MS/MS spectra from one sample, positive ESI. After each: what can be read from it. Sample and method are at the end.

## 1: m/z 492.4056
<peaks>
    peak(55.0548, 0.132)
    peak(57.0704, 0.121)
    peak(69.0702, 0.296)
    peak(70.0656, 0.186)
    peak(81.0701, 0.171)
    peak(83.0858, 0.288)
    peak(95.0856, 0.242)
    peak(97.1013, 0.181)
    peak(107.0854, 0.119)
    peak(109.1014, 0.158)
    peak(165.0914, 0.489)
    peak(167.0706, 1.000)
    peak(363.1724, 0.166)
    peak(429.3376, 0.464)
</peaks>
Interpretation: Best ion formula, uncertain: C30H54NO4+. Retention time: 6.8 min.
Peak assignments: 429.3376 C28H45O3+ loss of C2H9NO | 167.0706 C9H11O3+ | 165.0914 C10H13O2+ | 109.1014 C8H13+ | 107.0854 C8H11+ | 97.1013 C7H13+ | 95.0856 C7H11+ | 83.0858 C6H11+ | 81.0701 C6H9+ | 70.0656 C4H8N+ | 69.0702 C5H9+ | 57.0704 C4H9+ | 55.0548 C4H7+

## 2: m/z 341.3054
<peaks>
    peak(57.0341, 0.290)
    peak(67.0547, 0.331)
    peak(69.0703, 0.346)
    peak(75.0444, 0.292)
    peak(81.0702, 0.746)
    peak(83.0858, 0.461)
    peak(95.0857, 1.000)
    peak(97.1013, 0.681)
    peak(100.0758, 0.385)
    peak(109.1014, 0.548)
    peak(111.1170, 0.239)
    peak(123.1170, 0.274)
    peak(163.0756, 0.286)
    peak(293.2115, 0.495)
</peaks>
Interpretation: Ion formula C21H41O3+; adduct and structure open. Retention time: 5.8 min.
Ranked candidates for C21H40O3 [M+H]+: (2-heptadec-8-enyl-1,3-dioxolan-4-yl)methanol, CCCCCCCCC=CCCCCCCCC1OCC(CO)O1 14% | something else 86%
Peak assignments: 123.1170 C9H15+ | 111.1170 C8H15+ | 109.1014 C8H13+ | 97.1013 C7H13+ | 95.0857 C7H11+ | 83.0858 C6H11+ | 81.0702 C6H9+ | 75.0444 C3H7O2+ | 69.0703 C5H9+ | 67.0547 C5H7+ | 57.0341 C3H5O+

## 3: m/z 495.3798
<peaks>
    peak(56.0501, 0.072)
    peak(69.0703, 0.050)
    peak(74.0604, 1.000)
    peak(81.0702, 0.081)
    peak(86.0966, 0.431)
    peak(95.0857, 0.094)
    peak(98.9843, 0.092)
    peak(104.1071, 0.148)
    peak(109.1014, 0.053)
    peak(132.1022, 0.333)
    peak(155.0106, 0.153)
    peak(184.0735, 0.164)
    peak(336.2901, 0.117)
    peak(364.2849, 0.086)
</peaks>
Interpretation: Ion C28H51N2O5+, likely [M+H]+ of C28H50N2O5; structure open. Likely class: Carboxylic acids and derivatives. Retention time: 6.0 min.
Ranked candidates for C28H50N2O5 [M+H]+: CCCCCC=CCC=CCCCCCCCC(=O)NC(C(=O)NC(C(=O)O)C(C)O)C(C)CC (in silico) 6% | CCCCCC=CCC=CCCCCCCCC(=O)NC(C(=O)NC(C(=O)O)C(C)CC)C(C)O (in silico) 3% | CCCCCC=CCC=CCCCCCCCC(=O)NC(CC(C)C)C(=O)NC(C(=O)O)C(C)O (in silico) 3% | something else 88%
Peak assignments: 364.2849 C22H38NO3+ | 336.2901 C21H38NO2+ | 184.0735 C9H12O4+• | 132.1022 C6H14NO2+ | 109.1014 C8H13+ | 104.1071 C5H14NO+ | 95.0857 C7H11+ | 86.0966 C5H12N+ | 81.0702 C6H9+ | 74.0604 C3H8NO+ | 69.0703 C5H9+ | 56.0501 C3H6N+

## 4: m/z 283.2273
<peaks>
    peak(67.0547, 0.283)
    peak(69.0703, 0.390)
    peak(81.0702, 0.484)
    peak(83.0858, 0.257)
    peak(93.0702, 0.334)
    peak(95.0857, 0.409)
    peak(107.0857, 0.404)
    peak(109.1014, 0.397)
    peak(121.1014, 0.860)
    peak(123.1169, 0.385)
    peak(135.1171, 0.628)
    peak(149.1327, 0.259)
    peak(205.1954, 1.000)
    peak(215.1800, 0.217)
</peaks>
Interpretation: Ion formula C17H31O3+; adduct and structure open. Retention time: 6.0 min.
Peak assignments: 215.1800 C16H23+ loss of CH8O3 | 205.1954 C15H25+ loss of C2H6O3 | 149.1327 C11H17+ | 135.1171 C10H15+ | 123.1169 C9H15+ | 109.1014 C8H13+ | 107.0857 C8H11+ | 95.0857 C7H11+ | 93.0702 C7H9+ | 83.0858 C6H11+ | 81.0702 C6H9+ | 69.0703 C5H9+ | 67.0547 C5H7+

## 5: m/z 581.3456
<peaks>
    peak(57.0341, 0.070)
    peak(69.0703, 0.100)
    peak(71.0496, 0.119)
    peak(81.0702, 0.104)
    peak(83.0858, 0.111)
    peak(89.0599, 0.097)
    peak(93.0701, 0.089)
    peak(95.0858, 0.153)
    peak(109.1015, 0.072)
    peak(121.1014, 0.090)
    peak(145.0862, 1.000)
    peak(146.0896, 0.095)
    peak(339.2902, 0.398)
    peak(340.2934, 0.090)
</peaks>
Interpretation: Ion C28H54O10P+, likely [M+H]+ of C28H53O10P; structure open. Retention time: 6.3 min.
Peak assignments: 339.2902 C21H39O3+ | 145.0862 C7H13O3+ | 109.1015 C8H13+ | 95.0858 C7H11+ | 93.0701 C7H9+ | 89.0599 C4H9O2+ | 83.0858 C6H11+ | 81.0702 C6H9+ | 71.0496 C4H7O+ | 69.0703 C5H9+ | 57.0341 C3H5O+

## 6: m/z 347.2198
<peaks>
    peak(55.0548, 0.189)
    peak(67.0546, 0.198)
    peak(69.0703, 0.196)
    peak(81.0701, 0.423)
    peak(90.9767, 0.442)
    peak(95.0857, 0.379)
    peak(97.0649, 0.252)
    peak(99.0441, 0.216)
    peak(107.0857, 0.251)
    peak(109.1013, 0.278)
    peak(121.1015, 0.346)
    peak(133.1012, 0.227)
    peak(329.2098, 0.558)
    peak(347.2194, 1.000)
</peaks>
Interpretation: Ion formula C19H32NaO4+; adduct and structure open. This ion alone may not settle the call. Retention time: 6.1 min.
Peak assignments: 347.2194 C19H32NaO4+ precursor | 329.2098 C19H30NaO3+ loss of H2O | 133.1012 C10H13+ | 109.1013 C8H13+ | 107.0857 C8H11+ | 99.0441 C5H7O2+ | 97.0649 C6H9O+ | 95.0857 C7H11+ | 81.0701 C6H9+ | 69.0703 C5H9+ | 67.0546 C5H7+ | 55.0548 C4H7+

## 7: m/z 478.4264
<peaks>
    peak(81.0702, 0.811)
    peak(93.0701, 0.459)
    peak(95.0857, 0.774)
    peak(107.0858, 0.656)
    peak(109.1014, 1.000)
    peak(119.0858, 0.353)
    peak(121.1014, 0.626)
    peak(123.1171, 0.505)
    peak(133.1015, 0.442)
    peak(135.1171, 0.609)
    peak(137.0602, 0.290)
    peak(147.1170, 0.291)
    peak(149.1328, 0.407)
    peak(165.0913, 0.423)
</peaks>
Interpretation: Ion C30H56NO3+, likely [M+NH4]+ of C30H52O3; structure open. Retention time: 6.6 min.
Ranked candidates for C30H52O3 [M+NH4]+: Protopanaxadiol, CC(C)=CCCC(C)(O)C1CCC2(C)C1C(O)CC1C3(C)CCC(O)C(C)(C)C3CCC12C 17% | Cycloartane-3,24,25-triol, CC(CCC(O)C(C)(C)O)C1CCC2(C)C3CCC4C(C)(C)C(O)CCC45CC35CCC12C 6% | CC(=CCCC=C(C)CCC1C2(C)CCC(O2)C1(C)C)CCC=C(C)CCC(O)C(C)(C)O 4% | Panaxadiol, CC1(C)CCCC(C)(C2CCC3(C)C2C(O)CC2C4(C)CCC(O)C(C)(C)C4CCC23C)O1 4% | something else 69%
Peak assignments: 165.0913 C10H13O2+ | 149.1328 C11H17+ | 147.1170 C11H15+ | 137.0602 C8H9O2+ | 135.1171 C10H15+ | 133.1015 C10H13+ | 123.1171 C9H15+ | 119.0858 C9H11+ | 109.1014 C8H13+ | 107.0858 C8H11+ | 95.0857 C7H11+ | 93.0701 C7H9+ | 81.0702 C6H9+

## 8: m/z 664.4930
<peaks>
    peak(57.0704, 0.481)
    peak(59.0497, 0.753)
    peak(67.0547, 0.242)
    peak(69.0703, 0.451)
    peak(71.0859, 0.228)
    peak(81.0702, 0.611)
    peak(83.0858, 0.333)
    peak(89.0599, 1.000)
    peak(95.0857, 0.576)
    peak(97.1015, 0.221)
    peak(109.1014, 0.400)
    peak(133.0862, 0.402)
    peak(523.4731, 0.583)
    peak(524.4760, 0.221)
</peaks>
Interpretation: [M+H]+ of PE 30:0, C35H70NO8P (rule-based lipid annotation). Retention time: 6.5 min.
Peak assignments: 523.4731 C33H63O4+ | 109.1014 C8H13+ | 97.1015 C7H13+ | 95.0857 C7H11+ | 83.0858 C6H11+ | 81.0702 C6H9+ | 71.0859 C5H11+ | 69.0703 C5H9+ | 67.0547 C5H7+ | 59.0497 C3H7O+ | 57.0704 C4H9+

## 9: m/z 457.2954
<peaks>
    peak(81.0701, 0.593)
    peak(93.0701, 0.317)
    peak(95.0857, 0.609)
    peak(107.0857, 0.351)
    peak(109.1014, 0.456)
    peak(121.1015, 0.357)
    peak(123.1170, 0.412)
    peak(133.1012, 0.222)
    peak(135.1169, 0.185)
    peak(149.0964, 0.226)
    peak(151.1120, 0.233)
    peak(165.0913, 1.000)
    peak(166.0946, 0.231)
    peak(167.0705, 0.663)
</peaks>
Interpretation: Best ion formula, uncertain: C28H41O5+. Retention time: 6.1 min.
Peak assignments: 167.0705 C9H11O3+ | 165.0913 C10H13O2+ | 151.1120 C10H15O+ | 149.0964 C10H13O+ | 135.1169 C10H15+ | 133.1012 C10H13+ | 123.1170 C9H15+ | 109.1014 C8H13+ | 107.0857 C8H11+ | 95.0857 C7H11+ | 93.0701 C7H9+ | 81.0701 C6H9+

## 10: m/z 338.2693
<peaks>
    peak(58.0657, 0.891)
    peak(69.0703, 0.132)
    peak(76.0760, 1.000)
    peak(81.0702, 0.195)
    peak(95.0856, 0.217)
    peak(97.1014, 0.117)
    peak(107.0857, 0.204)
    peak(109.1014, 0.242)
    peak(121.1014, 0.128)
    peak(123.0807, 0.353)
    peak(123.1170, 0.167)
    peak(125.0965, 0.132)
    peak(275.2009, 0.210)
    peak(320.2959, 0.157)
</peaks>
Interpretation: Ion formula C20H36NO3+; adduct and structure open. Retention time: 6.0 min.
Peak assignments: 275.2009 C18H27O2+ loss of C2H9NO | 125.0965 C8H13O+ | 123.1170 C9H15+ | 123.0807 C8H11O+ | 109.1014 C8H13+ | 107.0857 C8H11+ | 97.1014 C7H13+ | 95.0856 C7H11+ | 81.0702 C6H9+ | 76.0760 C3H10NO+ | 69.0703 C5H9+ | 58.0657 C3H8N+

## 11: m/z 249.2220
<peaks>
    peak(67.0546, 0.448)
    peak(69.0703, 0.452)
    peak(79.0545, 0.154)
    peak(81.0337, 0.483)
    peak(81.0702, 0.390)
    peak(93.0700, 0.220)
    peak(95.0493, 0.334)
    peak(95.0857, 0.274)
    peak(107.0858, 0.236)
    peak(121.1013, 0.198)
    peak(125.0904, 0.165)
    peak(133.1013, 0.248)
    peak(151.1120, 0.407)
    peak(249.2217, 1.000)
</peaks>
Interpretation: Ion formula C17H29O+; adduct and structure open. Retention time: 6.3 min.
Peak assignments: 249.2217 C17H29O+ precursor | 151.1120 C10H15O+ loss of C7H14 | 133.1013 C10H13+ | 107.0858 C8H11+ | 95.0857 C7H11+ | 95.0493 C6H7O+ | 93.0700 C7H9+ | 81.0702 C6H9+ | 81.0337 C5H5O+ | 79.0545 C6H7+ | 69.0703 C5H9+ | 67.0546 C5H7+

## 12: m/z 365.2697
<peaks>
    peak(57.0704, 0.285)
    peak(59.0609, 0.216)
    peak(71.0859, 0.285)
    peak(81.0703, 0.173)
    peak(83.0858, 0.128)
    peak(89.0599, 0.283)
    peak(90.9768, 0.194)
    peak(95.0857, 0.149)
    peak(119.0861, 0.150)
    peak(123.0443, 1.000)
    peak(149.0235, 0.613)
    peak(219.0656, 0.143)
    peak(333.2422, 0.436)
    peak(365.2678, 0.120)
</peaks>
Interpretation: Ion C22H37O4+, likely [M+H]+ of C22H36O4; structure open. Retention time: 5.9 min.
Peak assignments: 365.2678 C22H37O4+ precursor | 333.2422 C21H33O3+ loss of CH4O | 149.0235 C8H5O3+ | 123.0443 C7H7O2+ | 119.0861 C9H11+ | 95.0857 C7H11+ | 83.0858 C6H11+ | 81.0703 C6H9+ | 71.0859 C5H11+ | 57.0704 C4H9+

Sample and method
Source: Mus musculus
Acquired on: Q Exactive
Method: C18 positive mode DDA Q Exactive
Material: feces
Study: Maternal Infant Mouse Antibiotics
